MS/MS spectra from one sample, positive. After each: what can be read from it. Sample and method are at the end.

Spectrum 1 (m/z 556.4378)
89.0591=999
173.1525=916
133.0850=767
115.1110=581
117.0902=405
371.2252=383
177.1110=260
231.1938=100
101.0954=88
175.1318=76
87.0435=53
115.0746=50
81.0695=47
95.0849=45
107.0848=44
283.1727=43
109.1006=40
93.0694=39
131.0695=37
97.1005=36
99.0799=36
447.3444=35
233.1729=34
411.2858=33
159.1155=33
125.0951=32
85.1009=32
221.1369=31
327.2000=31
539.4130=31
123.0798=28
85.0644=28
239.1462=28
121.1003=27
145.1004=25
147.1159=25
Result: C28H62NO9+; most likely C28H58O9 as [M+NH4]+. No structure assigned. (p = 1.00). tR 10.4 min.
Peak formulas, by exact mass: 371.2252 C16H35O9+; 283.1727 C12H27O7+; 231.1938 C13H27O3+; 177.1110 C8H17O4+; 175.1318 C9H19O3+; 173.1525 C10H21O2+; 133.0850 C6H13O3+; 117.0902 C6H13O2+; 115.1110 C7H15O+; 115.0746 C6H11O2+; 107.0848 C8H11+; 101.0954 C6H13O+; 95.0849 C7H11+; 89.0591 C4H9O2+; 87.0435 C4H7O2+; 81.0695 C6H9+

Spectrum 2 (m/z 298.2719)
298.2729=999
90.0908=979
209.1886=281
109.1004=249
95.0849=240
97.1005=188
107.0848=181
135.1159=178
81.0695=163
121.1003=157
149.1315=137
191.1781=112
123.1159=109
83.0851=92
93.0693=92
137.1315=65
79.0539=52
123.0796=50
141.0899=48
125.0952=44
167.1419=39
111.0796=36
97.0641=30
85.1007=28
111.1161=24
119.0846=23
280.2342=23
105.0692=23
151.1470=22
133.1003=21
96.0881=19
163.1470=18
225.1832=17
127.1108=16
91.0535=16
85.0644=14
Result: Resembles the [M+H]+ spectrum of FA 14:1 amide of valine (m/z 326.2690); the precursor differs by -CO. Ion C18H36NO2+, neutral C18H35NO2. Treat the relationship as a lead only. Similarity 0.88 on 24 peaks. tR 10.4 min.
Peak formulas, by exact mass: 298.2729 C18H36NO2+ precursor; 209.1886 C14H25O+ loss of C4H11NO; 167.1419 C11H19O+; 163.1470 C12H19+; 149.1315 C11H17+; 135.1159 C10H15+; 125.0952 C8H13O+; 123.1159 C9H15+; 121.1003 C9H13+; 119.0846 C9H11+; 111.1161 C8H15+; 111.0796 C7H11O+; 109.1004 C8H13+; 107.0848 C8H11+; 105.0692 C8H9+; 97.1005 C7H13+; 97.0641 C6H9O+; 95.0849 C7H11+; 93.0693 C7H9+; 91.0535 C7H7+; 90.0908 C4H12NO+; 85.1007 C6H13+; 85.0644 C5H9O+; 83.0851 C6H11+; 81.0695 C6H9+; 79.0539 C6H7+

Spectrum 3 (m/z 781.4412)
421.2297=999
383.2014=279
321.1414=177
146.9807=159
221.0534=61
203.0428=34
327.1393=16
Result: Unassigned. tR 10.4 min.

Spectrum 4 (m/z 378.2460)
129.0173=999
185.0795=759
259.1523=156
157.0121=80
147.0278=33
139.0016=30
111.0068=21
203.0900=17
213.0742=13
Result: C18H32O7, seen as [M+NH4]+. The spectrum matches Tributyl citrate, CCCCOC(=O)CC(O)(CC(=O)OCCCC)C(=O)OCCCC (MSI level 2). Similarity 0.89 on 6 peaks. tR 10.5 min.
Peak formulas, by exact mass: 259.1523 C13H23O5+; 185.0795 C9H13O4+; 157.0121 C6H5O5+; 129.0173 C5H5O4+; 111.0068 C5H3O3+

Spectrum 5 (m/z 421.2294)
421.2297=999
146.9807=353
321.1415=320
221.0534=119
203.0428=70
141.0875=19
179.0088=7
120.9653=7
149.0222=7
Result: The ion is C18H39NaO7P+. (p = 1.00). tR 10.5 min.
Peak formulas, by exact mass: 421.2297 C18H39NaO7P+ precursor; 321.1415 C12H27NaO6P+; 221.0534 C6H15NaO5P+; 203.0428 C6H13NaO4P+; 146.9807 C2H5NaO4P+; 141.0875 C6H14NaO2+

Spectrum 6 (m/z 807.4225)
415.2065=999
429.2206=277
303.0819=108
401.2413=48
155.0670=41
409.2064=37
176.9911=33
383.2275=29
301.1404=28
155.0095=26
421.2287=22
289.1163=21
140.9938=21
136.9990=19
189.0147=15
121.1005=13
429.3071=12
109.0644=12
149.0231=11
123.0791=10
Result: The ion is C44H64NaO12+. (p = 0.94). tR 10.5 min.
Peak formulas, by exact mass: 429.2206 C23H34NaO6+; 415.2065 C22H32NaO6+; 401.2413 C26H34NaO2+; 303.0819 C14H16NaO6+; 155.0670 C6H12NaO3+

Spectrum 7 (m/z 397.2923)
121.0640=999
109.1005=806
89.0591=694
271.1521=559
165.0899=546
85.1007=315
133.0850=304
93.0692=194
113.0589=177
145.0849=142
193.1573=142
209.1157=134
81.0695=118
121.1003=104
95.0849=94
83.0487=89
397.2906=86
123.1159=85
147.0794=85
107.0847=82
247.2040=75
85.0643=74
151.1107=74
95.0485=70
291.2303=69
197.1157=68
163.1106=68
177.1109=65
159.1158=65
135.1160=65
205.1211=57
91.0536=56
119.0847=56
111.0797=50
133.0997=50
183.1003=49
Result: C23H41O5+; most likely C23H40O5 as [M+H]+. No structure assigned. (p = 0.87). tR 10.6 min.
Structure candidates for C23H40O5 [M+H]+, most likely first: 0.22 nonoxynol 4, CCCCCCCCCc1ccc(OCCOCCOCCOCCO)cc1; 0.78 none of these
Peak formulas, by exact mass: 397.2906 C23H41O5+ precursor; 291.2303 C19H31O2+; 271.1521 C14H23O5+; 247.2040 C17H27O+; 209.1157 C12H17O3+; 205.1211 C13H17O2+; 197.1157 C11H17O3+; 193.1573 C13H21O+; 183.1003 C10H15O3+; 165.0899 C10H13O2+; 163.1106 C11H15O+; 159.1158 C12H15+; 151.1107 C10H15O+; 147.0794 C10H11O+; 145.0849 C7H13O3+; 135.1160 C10H15+; 133.0997 C10H13+; 123.1159 C9H15+; 121.1003 C9H13+; 121.0640 C8H9O+; 119.0847 C9H11+; 113.0589 C6H9O2+; 111.0797 C7H11O+; 109.1005 C8H13+; 107.0847 C8H11+; 95.0849 C7H11+; 95.0485 C6H7O+; 93.0692 C7H9+; 91.0536 C7H7+; 85.1007 C6H13+; 85.0643 C5H9O+; 83.0487 C5H7O+; 81.0695 C6H9+

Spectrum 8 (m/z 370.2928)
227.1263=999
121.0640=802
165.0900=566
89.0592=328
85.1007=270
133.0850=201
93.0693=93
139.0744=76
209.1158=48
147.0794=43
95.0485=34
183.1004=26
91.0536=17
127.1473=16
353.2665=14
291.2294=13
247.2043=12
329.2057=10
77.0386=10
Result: C21H40NO4+; most likely C21H36O4 as [M+NH4]+. No structure assigned. (p = 0.99). tR 10.6 min.
Structure candidates for C21H36O4 [M+NH4]+, most likely first: 0.29 CCCCCCC(C)(C)c1ccc(OCCOCCOCCO)cc1; 0.71 none of these
Peak formulas, by exact mass: 227.1263 C12H19O4+; 165.0900 C10H13O2+; 147.0794 C10H11O+; 139.0744 C8H11O2+; 121.0640 C8H9O+; 93.0693 C7H9+; 85.1007 C6H13+

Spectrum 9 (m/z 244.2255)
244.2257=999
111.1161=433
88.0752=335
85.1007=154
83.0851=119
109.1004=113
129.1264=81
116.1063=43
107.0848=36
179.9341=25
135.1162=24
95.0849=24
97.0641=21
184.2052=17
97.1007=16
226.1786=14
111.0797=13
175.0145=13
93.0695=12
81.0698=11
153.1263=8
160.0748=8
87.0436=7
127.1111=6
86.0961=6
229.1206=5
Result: The ion is C14H30NO2+. (p = 0.98). tR 10.6 min.
Peak formulas, by exact mass: 244.2257 C14H30NO2+ precursor; 129.1264 C8H17O+; 116.1063 C6H14NO+; 111.1161 C8H15+; 109.1004 C8H13+; 107.0848 C8H11+; 97.0641 C6H9O+; 95.0849 C7H11+; 88.0752 C4H10NO+; 85.1007 C6H13+; 83.0851 C6H11+

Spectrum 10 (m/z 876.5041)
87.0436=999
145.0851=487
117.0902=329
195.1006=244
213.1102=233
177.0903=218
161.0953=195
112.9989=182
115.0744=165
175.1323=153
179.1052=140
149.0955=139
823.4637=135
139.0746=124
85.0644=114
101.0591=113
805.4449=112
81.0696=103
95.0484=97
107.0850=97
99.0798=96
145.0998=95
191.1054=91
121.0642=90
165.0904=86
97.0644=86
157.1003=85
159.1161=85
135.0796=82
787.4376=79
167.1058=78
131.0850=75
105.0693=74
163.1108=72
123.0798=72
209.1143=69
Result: C47H74NO14+; most likely C47H70O14 as [M+NH4]+. No structure assigned. (p = 0.97). tR 10.6 min.
Peak formulas, by exact mass: 823.4637 C43H69NO14+•; 805.4449 C47H65O11+ loss of H9NO3; 787.4376 C47H63O10+ loss of H11NO4; 213.1102 C11H17O4+; 195.1006 C11H15O3+; 191.1054 C12H15O2+; 179.1052 C11H15O2+; 177.0903 C11H13O2+; 175.1323 C9H19O3+; 167.1058 C10H15O2+; 165.0904 C10H13O2+; 163.1108 C11H15O+; 161.0953 C11H13O+; 159.1161 C12H15+; 157.1003 C12H13+; 149.0955 C10H13O+; 145.0998 C11H13+; 145.0851 C7H13O3+; 139.0746 C8H11O2+; 135.0796 C9H11O+; 131.0850 C10H11+; 123.0798 C8H11O+; 121.0642 C8H9O+; 117.0902 C6H13O2+; 115.0744 C6H11O2+; 107.0850 C8H11+; 105.0693 C8H9+; 101.0591 C5H9O2+; 99.0798 C6H11O+; 97.0644 C6H9O+; 95.0484 C6H7O+; 87.0436 C4H7O2+; 85.0644 C5H9O+; 81.0696 C6H9+

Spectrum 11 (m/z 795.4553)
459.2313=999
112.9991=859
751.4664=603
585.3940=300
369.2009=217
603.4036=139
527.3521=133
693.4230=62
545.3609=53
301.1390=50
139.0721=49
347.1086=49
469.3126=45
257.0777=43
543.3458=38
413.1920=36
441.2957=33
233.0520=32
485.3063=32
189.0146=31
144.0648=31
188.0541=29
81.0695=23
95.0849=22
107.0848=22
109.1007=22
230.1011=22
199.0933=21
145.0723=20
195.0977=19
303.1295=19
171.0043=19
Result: No confident match or formula. tR 10.6 min.

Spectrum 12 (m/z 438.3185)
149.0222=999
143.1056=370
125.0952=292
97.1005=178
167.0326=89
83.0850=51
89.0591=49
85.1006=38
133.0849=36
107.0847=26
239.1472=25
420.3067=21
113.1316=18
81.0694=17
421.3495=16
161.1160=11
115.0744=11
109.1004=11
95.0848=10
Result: The ion is C25H44NO5+. (p = 0.94). tR 10.7 min.
Peak formulas, by exact mass: 167.0326 C8H7O4+; 149.0222 C8H5O3+; 143.1056 C8H15O2+; 125.0952 C8H13O+; 97.1005 C7H13+; 83.0850 C6H11+

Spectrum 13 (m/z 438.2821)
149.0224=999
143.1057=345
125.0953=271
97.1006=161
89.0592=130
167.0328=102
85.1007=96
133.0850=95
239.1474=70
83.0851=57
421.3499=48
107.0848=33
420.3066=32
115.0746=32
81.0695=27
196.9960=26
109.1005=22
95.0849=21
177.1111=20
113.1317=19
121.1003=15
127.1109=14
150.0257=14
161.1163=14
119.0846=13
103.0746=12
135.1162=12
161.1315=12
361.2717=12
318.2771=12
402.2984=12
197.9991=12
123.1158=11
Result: The ion is C24H40NO6+. Class: Benzene and substituted derivatives. (p = 0.95). tR 10.7 min.
Peak formulas, by exact mass: 239.1474 C10H23O6+; 167.0328 C8H7O4+; 149.0224 C8H5O3+; 143.1057 C8H15O2+; 125.0953 C8H13O+; 97.1006 C7H13+; 85.1007 C6H13+; 83.0851 C6H11+

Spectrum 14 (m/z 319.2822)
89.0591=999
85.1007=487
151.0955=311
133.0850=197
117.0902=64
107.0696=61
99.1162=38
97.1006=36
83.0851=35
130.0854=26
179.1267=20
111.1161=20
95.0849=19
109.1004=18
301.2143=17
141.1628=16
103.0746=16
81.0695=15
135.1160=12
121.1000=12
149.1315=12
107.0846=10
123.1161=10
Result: The ion is C18H39O4+. Class: Organooxygen compounds. (p = 1.00). tR 10.7 min.
Peak formulas, by exact mass: 151.0955 C6H15O4+; 117.0902 C6H13O2+; 107.0696 C4H11O3+; 85.1007 C6H13+

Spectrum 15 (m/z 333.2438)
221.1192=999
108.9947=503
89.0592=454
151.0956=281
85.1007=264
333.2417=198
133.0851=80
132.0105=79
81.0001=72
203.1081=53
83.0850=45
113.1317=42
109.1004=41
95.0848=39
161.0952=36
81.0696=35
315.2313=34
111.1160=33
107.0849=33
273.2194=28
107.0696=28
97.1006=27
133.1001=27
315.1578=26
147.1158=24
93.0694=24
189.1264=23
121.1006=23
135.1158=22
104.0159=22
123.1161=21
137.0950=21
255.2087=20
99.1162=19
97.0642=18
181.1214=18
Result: Best formula C18H36O3S as [M+H]+; not identified further. tR 10.8 min.
Peak formulas, by exact mass: 333.2417 C18H37O3S+ precursor; 221.1192 C10H21O3S+; 203.1081 C10H19O2S+; 113.1317 C8H17+; 109.1004 C8H13+; 108.9947 C2H5O3S+; 85.1007 C6H13+; 83.0850 C6H11+; 81.0001 CH5O2S+

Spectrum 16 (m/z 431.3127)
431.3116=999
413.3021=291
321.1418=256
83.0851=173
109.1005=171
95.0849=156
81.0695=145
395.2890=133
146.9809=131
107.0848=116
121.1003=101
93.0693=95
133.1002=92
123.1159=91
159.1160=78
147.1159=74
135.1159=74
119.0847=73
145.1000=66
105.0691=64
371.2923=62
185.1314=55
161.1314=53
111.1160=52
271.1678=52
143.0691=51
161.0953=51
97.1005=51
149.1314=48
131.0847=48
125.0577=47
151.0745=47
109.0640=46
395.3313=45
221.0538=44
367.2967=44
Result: The ion is C27H43O4+. (p = 0.99). tR 10.8 min.
Peak formulas, by exact mass: 431.3116 C27H43O4+ precursor; 413.3021 C27H41O3+ loss of H2O; 371.2923 C25H39O2+ loss of C2H4O2; 367.2967 C26H39O+ loss of CH2O2 + H2O; 271.1678 C18H23O2+; 185.1314 C14H17+; 161.1314 C12H17+; 161.0953 C11H13O+; 159.1160 C12H15+; 151.0745 C9H11O2+; 149.1314 C11H17+; 147.1159 C11H15+; 145.1000 C11H13+; 143.0691 C7H11O3+; 135.1159 C10H15+; 133.1002 C10H13+; 131.0847 C10H11+; 123.1159 C9H15+; 121.1003 C9H13+; 119.0847 C9H11+; 111.1160 C8H15+; 109.1005 C8H13+; 109.0640 C7H9O+; 107.0848 C8H11+; 105.0691 C8H9+; 97.1005 C7H13+; 95.0849 C7H11+; 93.0693 C7H9+; 83.0851 C6H11+; 81.0695 C6H9+

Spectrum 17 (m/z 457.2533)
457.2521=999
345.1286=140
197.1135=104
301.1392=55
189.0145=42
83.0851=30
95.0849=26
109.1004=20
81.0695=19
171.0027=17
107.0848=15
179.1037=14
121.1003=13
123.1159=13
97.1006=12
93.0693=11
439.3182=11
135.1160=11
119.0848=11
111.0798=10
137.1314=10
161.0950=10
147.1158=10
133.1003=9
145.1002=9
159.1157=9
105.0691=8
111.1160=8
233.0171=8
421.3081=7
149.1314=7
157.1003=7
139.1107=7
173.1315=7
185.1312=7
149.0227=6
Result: C25H38NaO6+; most likely C25H38O6 as [M+Na]+. No structure assigned. Class: Benzene and substituted derivatives. (p = 0.94). tR 10.8 min.
Peak formulas, by exact mass: 457.2521 C25H38NaO6+ precursor; 345.1286 C17H22NaO6+; 301.1392 C16H22NaO4+; 197.1135 C9H18NaO3+; 189.0145 C8H6NaO4+; 185.1312 C14H17+; 179.1037 C9H16NaO2+; 173.1315 C13H17+; 161.0950 C11H13O+; 159.1157 C12H15+; 157.1003 C12H13+; 149.1314 C11H17+; 149.0227 C8H5O3+; 147.1158 C11H15+; 145.1002 C11H13+; 139.1107 C9H15O+; 137.1314 C10H17+; 135.1160 C10H15+; 133.1003 C10H13+; 123.1159 C9H15+; 121.1003 C9H13+; 119.0848 C9H11+; 111.1160 C8H15+; 111.0798 C7H11O+; 109.1004 C8H13+; 107.0848 C8H11+; 105.0691 C8H9+; 97.1006 C7H13+; 95.0849 C7H11+; 93.0693 C7H9+; 83.0851 C6H11+; 81.0695 C6H9+

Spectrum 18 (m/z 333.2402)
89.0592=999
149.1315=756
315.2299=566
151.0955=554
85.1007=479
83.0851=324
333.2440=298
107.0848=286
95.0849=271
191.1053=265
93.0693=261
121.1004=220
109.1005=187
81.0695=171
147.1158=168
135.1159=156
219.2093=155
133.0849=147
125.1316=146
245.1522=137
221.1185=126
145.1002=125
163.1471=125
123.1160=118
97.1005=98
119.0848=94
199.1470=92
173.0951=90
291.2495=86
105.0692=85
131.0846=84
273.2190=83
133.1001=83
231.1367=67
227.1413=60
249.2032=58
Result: The ion is C21H33O3+. (p = 0.99). tR 10.9 min.
Peak formulas, by exact mass: 333.2440 C21H33O3+ precursor; 315.2299 C21H31O2+ loss of H2O; 273.2190 C19H29O+ loss of C2H4O2; 245.1522 C16H21O2+ loss of C5H12O; 231.1367 C15H19O2+; 219.2093 C16H27+; 199.1470 C15H19+; 191.1053 C12H15O2+; 173.0951 C12H13O+; 163.1471 C12H19+; 149.1315 C11H17+; 147.1158 C11H15+; 145.1002 C11H13+; 135.1159 C10H15+; 133.1001 C10H13+; 131.0846 C10H11+; 125.1316 C9H17+; 123.1160 C9H15+; 121.1004 C9H13+; 119.0848 C9H11+; 109.1005 C8H13+; 107.0848 C8H11+; 105.0692 C8H9+; 97.1005 C7H13+; 95.0849 C7H11+; 93.0693 C7H9+; 85.1007 C6H13+; 83.0851 C6H11+; 81.0695 C6H9+

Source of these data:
Source given for the study: environmental samples
Mass spectrometer: Q Exactive
Preparation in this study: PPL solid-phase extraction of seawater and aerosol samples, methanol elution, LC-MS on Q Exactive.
Time: bloom 2B
Extract: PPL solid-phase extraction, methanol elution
Title: IIN - MART2018 Sea Spray Aerosol
